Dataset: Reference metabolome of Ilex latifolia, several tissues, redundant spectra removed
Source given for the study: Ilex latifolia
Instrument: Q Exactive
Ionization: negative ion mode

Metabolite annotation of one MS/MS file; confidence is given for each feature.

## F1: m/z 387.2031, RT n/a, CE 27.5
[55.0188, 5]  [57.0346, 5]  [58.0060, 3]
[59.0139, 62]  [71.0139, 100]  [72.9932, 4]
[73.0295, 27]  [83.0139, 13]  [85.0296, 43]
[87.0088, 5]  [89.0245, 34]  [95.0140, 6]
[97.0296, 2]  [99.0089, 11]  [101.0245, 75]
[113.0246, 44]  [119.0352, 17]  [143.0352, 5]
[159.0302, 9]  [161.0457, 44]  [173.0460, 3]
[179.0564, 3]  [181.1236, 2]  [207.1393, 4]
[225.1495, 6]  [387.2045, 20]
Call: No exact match. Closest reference: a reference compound, CC(O)C=CC1C(C)C(OC2OC(CO)C(O)C(O)C2O)C(O)CC1(C)C ([M-H]- 389.2181), shifted by -2.0157 (-H2). Formula C19H32O8, [M-H]-.
Peak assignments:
  387.2045 = C19H31O8- precursor
  225.1495 = C13H21O3-
  207.1393 = C13H19O2-
  161.0457 = C6H9O5-
  159.0302 = C6H7O5-
  143.0352 = C6H7O4-
  119.0352 = C4H7O4-
  113.0246 = C5H5O3-
  101.0245 = C4H5O3-
  99.0089 = C4H3O3-
  97.0296 = C5H5O2-
  95.0140 = C5H3O2-
  89.0245 = C3H5O3-
  87.0088 = C3H3O3-
  85.0296 = C4H5O2-
  83.0139 = C4H3O2-
  73.0295 = C3H5O2-
  72.9932 = C2HO3-
  71.0139 = C3H3O2-
  59.0139 = C2H3O2-
  57.0346 = C3H5O-
  55.0188 = C3H3O-

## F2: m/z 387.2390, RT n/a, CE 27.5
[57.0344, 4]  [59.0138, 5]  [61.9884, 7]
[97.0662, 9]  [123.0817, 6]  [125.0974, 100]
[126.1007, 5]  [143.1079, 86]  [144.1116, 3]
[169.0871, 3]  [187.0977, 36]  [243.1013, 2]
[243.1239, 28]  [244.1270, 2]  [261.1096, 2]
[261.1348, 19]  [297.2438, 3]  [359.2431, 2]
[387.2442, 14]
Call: Ion formula probably C20H35O7-. Estimated probability 0.79.
Peak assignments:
  387.2442 = C20H35O7- precursor
  261.1348 = C12H21O6-
  243.1239 = C12H19O5-
  187.0977 = C9H15O4-
  143.1079 = C8H15O2-
  125.0974 = C8H13O-
  123.0817 = C8H11O-
  97.0662 = C6H9O-
  59.0138 = C2H3O2-

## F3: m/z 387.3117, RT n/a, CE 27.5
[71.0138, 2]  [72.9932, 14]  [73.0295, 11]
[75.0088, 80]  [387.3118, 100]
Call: Likely formula C22H44O5 ([M-H]-, ion C22H43O5-). Estimated probability 0.98.
Candidates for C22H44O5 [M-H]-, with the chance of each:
  2-[2-(2-hexadecoxyethoxy)ethoxy]acetic acid, CCCCCCCCCCCCCCCCOCCOCCOCC(=O)O: 0.08
  CCCCCCCCCCCCCCCCCC(O)CC(O)C(O)C(=O)O (in silico): 0.05
  something else: 0.87
Peak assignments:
  387.3118 = C22H43O5- precursor
  75.0088 = C2H3O3-
  73.0295 = C3H5O2-
  72.9932 = C2HO3-

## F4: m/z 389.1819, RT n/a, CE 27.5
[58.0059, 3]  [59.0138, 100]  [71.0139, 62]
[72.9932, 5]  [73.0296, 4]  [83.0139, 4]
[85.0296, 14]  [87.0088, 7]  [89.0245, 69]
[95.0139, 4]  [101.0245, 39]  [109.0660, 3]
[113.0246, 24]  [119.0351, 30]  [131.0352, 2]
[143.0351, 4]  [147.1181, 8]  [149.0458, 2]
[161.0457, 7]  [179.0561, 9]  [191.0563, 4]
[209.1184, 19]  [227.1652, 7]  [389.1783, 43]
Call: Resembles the [M-H]- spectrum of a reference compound (CC1=C(COC2OC(CO)C(O)C(O)C2O)C(C(CO)C(=O)O)CC1, m/z 361.1504); the precursor differs by +C2H4. Likely C18H30O9, observed as [M-H]-.
Peak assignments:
  389.1783 = C18H29O9- precursor
  209.1184 = C12H17O3-
  179.0561 = C6H11O6-
  161.0457 = C6H9O5-
  149.0458 = C5H9O5-
  147.1181 = C11H15-
  143.0351 = C6H7O4-
  131.0352 = C5H7O4-
  119.0351 = C4H7O4-
  113.0246 = C5H5O3-
  101.0245 = C4H5O3-
  95.0139 = C5H3O2-
  89.0245 = C3H5O3-
  87.0088 = C3H3O3-
  85.0296 = C4H5O2-
  83.0139 = C4H3O2-
  73.0296 = C3H5O2-
  72.9932 = C2HO3-
  71.0139 = C3H3O2-
  59.0138 = C2H3O2-

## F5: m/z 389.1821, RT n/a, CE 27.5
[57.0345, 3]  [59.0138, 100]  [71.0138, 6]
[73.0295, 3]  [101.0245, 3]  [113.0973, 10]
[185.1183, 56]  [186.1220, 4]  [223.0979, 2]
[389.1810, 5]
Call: The ion is C18H29O9-. Estimated probability 0.99.
Peak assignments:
  389.1810 = C18H29O9- precursor
  185.1183 = C10H17O3-
  113.0973 = C7H13O-
  71.0138 = C3H3O2-
  59.0138 = C2H3O2-

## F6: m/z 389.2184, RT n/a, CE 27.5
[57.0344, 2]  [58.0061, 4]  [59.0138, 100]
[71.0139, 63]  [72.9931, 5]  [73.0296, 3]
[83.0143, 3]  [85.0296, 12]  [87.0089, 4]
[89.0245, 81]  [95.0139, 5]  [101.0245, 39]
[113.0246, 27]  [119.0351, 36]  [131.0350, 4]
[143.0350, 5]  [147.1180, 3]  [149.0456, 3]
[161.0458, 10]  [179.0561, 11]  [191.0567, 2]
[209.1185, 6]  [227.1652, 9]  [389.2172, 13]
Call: Likely formula C19H34O8 ([M-H]-, ion C19H33O8-). Estimated probability 0.97.
Peak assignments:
  389.2172 = C19H33O8- precursor
  227.1652 = C13H23O3-
  209.1185 = C12H17O3-
  179.0561 = C6H11O6-
  161.0458 = C6H9O5-
  143.0350 = C6H7O4-
  119.0351 = C4H7O4-
  113.0246 = C5H5O3-
  101.0245 = C4H5O3-
  95.0139 = C5H3O2-
  89.0245 = C3H5O3-
  87.0089 = C3H3O3-
  85.0296 = C4H5O2-
  72.9931 = C2HO3-
  71.0139 = C3H3O2-
  59.0138 = C2H3O2-

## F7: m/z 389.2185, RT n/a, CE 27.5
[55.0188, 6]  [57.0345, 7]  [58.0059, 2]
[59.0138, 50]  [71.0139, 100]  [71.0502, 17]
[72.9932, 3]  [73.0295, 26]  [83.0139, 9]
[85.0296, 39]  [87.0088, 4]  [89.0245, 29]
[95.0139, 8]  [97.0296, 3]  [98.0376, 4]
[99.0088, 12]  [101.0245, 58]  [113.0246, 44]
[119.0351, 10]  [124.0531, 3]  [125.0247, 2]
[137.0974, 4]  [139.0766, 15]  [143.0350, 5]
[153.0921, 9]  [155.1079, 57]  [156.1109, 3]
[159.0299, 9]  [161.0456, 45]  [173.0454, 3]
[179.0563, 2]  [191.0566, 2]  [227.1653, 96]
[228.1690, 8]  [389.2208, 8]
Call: The ion is C19H33O8-. Estimated probability 1.00.
Peak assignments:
  389.2208 = C19H33O8- precursor
  227.1653 = C13H23O3-
  161.0456 = C6H9O5-
  159.0299 = C6H7O5-
  155.1079 = C9H15O2-
  153.0921 = C9H13O2-
  143.0350 = C6H7O4-
  139.0766 = C8H11O2-
  137.0974 = C9H13O-
  119.0351 = C4H7O4-
  113.0246 = C5H5O3-
  101.0245 = C4H5O3-
  99.0088 = C4H3O3-
  95.0139 = C5H3O2-
  89.0245 = C3H5O3-
  87.0088 = C3H3O3-
  85.0296 = C4H5O2-
  83.0139 = C4H3O2-
  73.0295 = C3H5O2-
  71.0502 = C4H7O-
  71.0139 = C3H3O2-
  59.0138 = C2H3O2-
  57.0345 = C3H5O-
  55.0188 = C3H3O-

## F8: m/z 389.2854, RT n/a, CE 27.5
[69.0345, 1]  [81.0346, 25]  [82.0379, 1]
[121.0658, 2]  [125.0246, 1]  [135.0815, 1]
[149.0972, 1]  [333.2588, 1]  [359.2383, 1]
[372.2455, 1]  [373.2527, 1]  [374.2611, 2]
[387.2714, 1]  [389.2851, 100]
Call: Formula C28H38O ([M-H]-), rings plus double bonds: 10. No structure assigned.
Peak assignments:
  389.2851 = C28H37O- precursor
  149.0972 = C10H13O-
  121.0658 = C8H9O-
  81.0346 = C5H5O-

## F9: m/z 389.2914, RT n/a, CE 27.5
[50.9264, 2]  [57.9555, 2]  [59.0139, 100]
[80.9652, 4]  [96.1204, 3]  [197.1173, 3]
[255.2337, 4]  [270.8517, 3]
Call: The ion is C21H41O6-. Estimated probability 1.00.
Peak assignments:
  59.0139 = C2H3O2-

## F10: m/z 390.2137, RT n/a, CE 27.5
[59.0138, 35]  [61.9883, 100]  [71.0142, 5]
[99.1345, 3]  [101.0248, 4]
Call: The ion is C18H32NO8-. Estimated probability 0.97.
Peak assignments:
  71.0142 = C3H3O2-
  59.0138 = C2H3O2-

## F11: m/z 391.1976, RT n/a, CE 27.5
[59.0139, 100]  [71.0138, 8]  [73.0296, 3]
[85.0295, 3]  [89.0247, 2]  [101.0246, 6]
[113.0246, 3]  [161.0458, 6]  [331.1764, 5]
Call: The ion is C18H31O9-. Class: Fatty Acyls. Estimated probability 1.00.
Peak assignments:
  331.1764 = C16H27O7- loss of C2H4O2
  161.0458 = C6H9O5-
  101.0246 = C4H5O3-
  71.0138 = C3H3O2-
  59.0139 = C2H3O2-

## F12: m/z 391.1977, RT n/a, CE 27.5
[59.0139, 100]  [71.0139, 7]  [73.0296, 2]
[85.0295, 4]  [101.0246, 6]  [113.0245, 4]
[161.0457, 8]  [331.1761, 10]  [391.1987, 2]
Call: The ion is C18H31O9-. Estimated probability 1.00.
Peak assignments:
  391.1987 = C18H31O9- precursor
  331.1761 = C16H27O7- loss of C2H4O2
  161.0457 = C6H9O5-
  101.0246 = C4H5O3-
  71.0139 = C3H3O2-
  59.0139 = C2H3O2-
